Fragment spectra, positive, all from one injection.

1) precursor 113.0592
msms = {85.0695: 25, 95.0506: (44, "C6H7O+ (loss of H2O)"), 113.0609: (100, "C6H9O2+ (precursor)")}
Assignment: Ion C6H9O2+, likely [M+H]+ of C6H8O2; structure open. Observed at 70 s.
Structure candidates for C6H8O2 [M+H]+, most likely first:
  2-Hydroxy-3-methyl-2-cyclopenten-1-one, CC1=C(O)C(=O)CC1, p=0.18
  2,5-Dimethylfuran-3(2H)-one, CC1=CC(=O)C(C)O1, p=0.04
  1,2-Cyclohexanedione, O=C1CCCCC1=O, p=0.04
  not listed, p=0.74

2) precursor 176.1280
msms = {79.0553: (33, "C6H7+ (loss of C2H11NO3)"), 81.0670: 22, 97.0642: (69, "C6H9O+ (loss of C2H9NO2)"), 98.0668: 28, 99.0446: (22, "C5H7O2+ (loss of C3H11NO)"), 99.0800: (30, "C6H11O+ (loss of C2H7NO2)"), 101.0613: (21, "C5H9O2+ (loss of C3H9NO)"), 113.0937: 27, 123.0805: (23, "C8H11O+ (loss of 2 H2O + NH3)"), 139.0647: 22, 141.0901: (100, "C8H13O2+ (loss of H2O + NH3)"), 141.9612: 20, 142.0811: 21, 149.1323: 25, 156.9413: 27, 156.9588: 25, 159.0806: 47, 159.1026: (29, "C8H15O3+ (loss of NH3)"), 160.1031: 17, 176.1249: 31}
Assignment: Ion formula C8H18NO3+; adduct and structure open. Observed at 100 s.

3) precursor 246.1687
msms = {95.0495: (11, "C6H7O+"), 99.0425: (31, "C5H7O2+"), 107.0964: 11, 127.0693: 10, 129.0480: 10, 135.0814: (13, "C9H11O+"), 145.1155: 10, 149.0935: 13, 151.1125: (18, "C10H15O+ (loss of C2H9NO3)"), 153.0916: (34, "C9H13O2+ (loss of C3H11NO2)"), 154.0953: 14, 167.1077: (11, "C10H15O2+ (loss of C2H9NO2)"), 169.0847: (20, "C9H13O3+ (loss of C3H11NO)"), 169.1226: (37, "C10H17O2+ (loss of C2H7NO2)"), 178.9624: 13, 183.0348: 11, 193.0839: 11, 195.1371: 10, 204.1436: 11, 208.0719: 11, 209.0641: 13, 211.1333: (100, "C12H19O3+ (loss of H2O + NH3)"), 212.0985: 12, 215.0934: 13, 219.1015: 11, 229.1440: (51, "C12H21O4+ (loss of NH3)"), 231.1482: 11, 246.1719: (20, "C12H24NO4+ (precursor)")}
Assignment: Ion formula C12H24NO4+; adduct and structure open. Observed at 143 s.

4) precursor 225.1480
msms = {95.0454: 9, 97.1008: (9, "C7H13+"), 99.0433: (11, "C5H7O2+"), 105.0689: (9, "C8H9+"), 107.0863: (7, "C8H11+"), 109.0988: 9, 119.0856: (9, "C9H11+"), 123.0781: 14, 135.0800: (7, "C9H11O+ (loss of C4H10O2)"), 137.0951: (9, "C9H13O+ (loss of C4H8O2)"), 138.1010: 7, 149.0980: (10, "C10H13O+ (loss of C3H8O2)"), 159.9693: 8, 160.0020: 8, 167.1087: (8, "C10H15O2+ (loss of C3H6O)"), 177.0251: 9, 179.0691: 7, 180.1121: 6, 183.1314: 9, 189.1294: (10, "C13H17O+ (loss of 2 H2O)"), 206.9239: 8, 207.1016: 7, 207.1380: (100, "C13H19O2+ (loss of H2O)"), 208.1433: 7, 209.0838: 6, 210.0842: 8, 216.0959: 8, 225.1495: (59, "C13H21O3+ (precursor)")}
Assignment: Ion formula C13H21O3+; adduct and structure open. Observed at 189 s.

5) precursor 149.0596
msms = {77.0391: (1, "C6H5+ (loss of C3H4O2)"), 104.9825: 1, 105.0340: (19, "C7H5O+ (loss of C2H4O)"), 105.0765: 1, 106.0351: 2, 149.0599: (100, "C9H9O2+ (precursor)")}
Assignment: Ion formula C9H9O2+; adduct and structure open. Possibly formed in the source. Observed at 197 s.

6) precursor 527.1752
msms = {137.1363: 4, 139.0741: (5, "C8H11O2+"), 140.0481: 6, 143.0869: (4, "C11H11+"), 145.0650: (5, "C10H9O+"), 175.0674: 4, 179.1115: 4, 181.0494: (100, "C9H9O4+"), 182.0549: 13, 185.0809: (34, "C9H13O4+"), 186.0866: 4, 199.0611: (18, "C9H11O5+"), 209.1503: 4, 212.1070: 5, 241.1423: (5, "C13H21O4+"), 317.1351: (8, "C18H21O5+"), 319.1508: (7, "C18H23O5+"), 325.0936: (12, "C15H17O8+"), 327.0946: (5, "C11H19O11+"), 332.1580: 4, 343.1033: (32, "C15H19O9+"), 344.1098: 8, 345.1126: 4, 384.2462: 4, 387.2148: 4, 509.1837: 5, 517.1914: 4, 525.2958: 5}
Assignment: Ion C24H31O13+, likely [M+H]+ of C24H30O13; structure open. Class: Tannins. Observed at 198 s.
Structure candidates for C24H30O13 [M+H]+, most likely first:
  COc1cc(C(=O)OCC2OC(Oc3c(OC)cc(CO)cc3OC)C(O)C(O)C2O)cc(OC)c1O (in silico), p=0.11
  COc1cc(C(=O)OCC2OC(Oc3cc(OC)c(OC)c(OC)c3)C(O)C(O)C2O)cc(OC)c1O, p=0.10
  COc1cc(OC)c(OC2OC(COC(=O)c3cc(OC)c(O)c(OC)c3)C(O)C(O)C2O)c(OC)c1 (in silico), p=0.06
  not listed, p=0.73

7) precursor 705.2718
msms = {137.0589: (7, "C8H9O2+"), 161.0947: 3, 174.0333: 3, 174.0701: 3, 181.0500: (100, "C9H9O4+"), 182.0529: 12, 199.0623: (14, "C9H11O5+"), 200.0603: 3, 207.0903: 4, 287.0312: 3, 291.0908: 3, 307.0751: 3, 313.0943: 3, 325.0852: (4, "C22H13O3+"), 326.0902: 3, 327.1579: (5, "C20H23O4+"), 334.1715: 3, 343.1017: (24, "C15H19O9+"), 344.1068: 8, 345.1156: 3, 346.2597: 3, 347.1570: 3, 355.0529: 3, 358.0876: 3, 389.1988: 4, 395.2581: 3, 486.2333: 4, 594.7639: 3}
Assignment: Ion C35H45O15+, likely [M+H]+ of C35H44O15; structure open. Class: Lignan glycosides. Observed at 210 s.
Structure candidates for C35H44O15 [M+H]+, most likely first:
  COc1cc(CC(CO)C(CO)Cc2ccc(OC3OC(COC(=O)c4cc(OC)c(O)c(OC)c4)C(O)C(O)C3O)c(OC)c2)ccc1O (in silico), p=0.16
  not listed, p=0.84

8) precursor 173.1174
msms = {85.0296: 10, 90.0495: 1, 91.0558: 4, 95.0859: (17, "C7H11+ (loss of C2H6O3)"), 96.0885: 4, 99.0443: (4, "C5H7O2+ (loss of C4H10O)"), 99.0811: 1, 109.1009: (13, "C8H13+ (loss of CH2O2 + H2O)"), 110.1060: 4, 113.0594: 7, 113.0976: (3, "C7H13O+ (loss of C2H4O2)"), 119.0010: 2, 119.0834: 4, 120.0897: 2, 127.1118: (5, "C8H15O+ (loss of CH2O2)"), 137.0963: (15, "C9H13O+ (loss of 2 H2O)"), 138.0989: 3, 139.0835: 1, 154.1299: 2, 155.1075: (100, "C9H15O2+ (loss of H2O)"), 155.1472: 5, 155.1712: 4, 155.1948: 3, 156.1083: 12, 157.0536: 3, 157.1122: 4, 158.0610: 4, 173.1208: 13}
Assignment: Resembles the [M+H]+ spectrum of delta-Decalactone (CCCCCC1CCCC(=O)O1, m/z 171.1380); the precursor differs by +O -CH2. 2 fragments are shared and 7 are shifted. That gives C9H16O3 ([M+H]+). Treat the relationship as a lead only. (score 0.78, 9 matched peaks). Observed at 225 s.

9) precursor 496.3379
msms = {104.1090: 39, 123.1135: 4, 125.0055: 4, 139.0765: (4, "C8H11O2+"), 167.0610: 5, 173.0992: 4, 184.0734: (69, "C5H15NO4P+"), 185.0759: 6, 191.1458: 4, 198.1163: 5, 213.1231: (5, "C8H22O4P+"), 226.9163: 5, 229.1236: (5, "C15H17O2+"), 232.1206: 4, 240.1041: 4, 273.2000: 4, 291.1994: 4, 305.1636: 6, 313.2741: (10, "C19H37O3+"), 354.1452: 4, 451.2251: 5, 457.2989: 4, 459.7936: 7, 478.3269: (5, "C24H49NO6P+ (loss of H2O)"), 479.3442: 8, 481.2267: 4, 494.3023: 4, 496.3392: (100, "C24H51NO7P+ (precursor)")}
Assignment: Ion formula C24H51NO7P+; adduct and structure open. Class: Glycerophospholipids. Observed at 354 s.

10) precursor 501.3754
msms = {81.0705: (20, "C6H9+"), 109.0989: 18, 125.1000: 24, 141.0869: 12, 187.1036: 18, 187.1663: 16, 189.1061: 20, 227.1264: (72, "C12H19O4+"), 228.1322: 18, 229.1358: 12, 243.1285: 24, 244.1294: 16, 245.1390: (100, "C12H21O5+"), 257.1143: 14, 257.2484: (14, "C16H33O2+"), 282.0127: 12, 295.1618: 19, 313.2753: (55, "C19H37O3+"), 314.2846: 12, 316.2100: 16, 317.8127: 18, 325.2759: (12, "C20H37O3+"), 453.3132: 18, 481.3499: 14, 482.3766: 17, 483.3670: (47, "C28H51O6+ (loss of H2O)"), 485.0220: 12, 485.3730: 14}
Assignment: Ion formula C28H53O7+; adduct and structure open. This ion alone may not settle the call. Observed at 465 s.

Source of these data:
MS platform: maXis
Study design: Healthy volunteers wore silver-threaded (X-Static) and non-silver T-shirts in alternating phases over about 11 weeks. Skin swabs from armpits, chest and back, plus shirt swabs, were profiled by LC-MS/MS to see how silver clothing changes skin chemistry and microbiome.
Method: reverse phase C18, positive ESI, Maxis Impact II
Run type: blank
Study: Lululemon clothes study
Tags: clothes, beauty
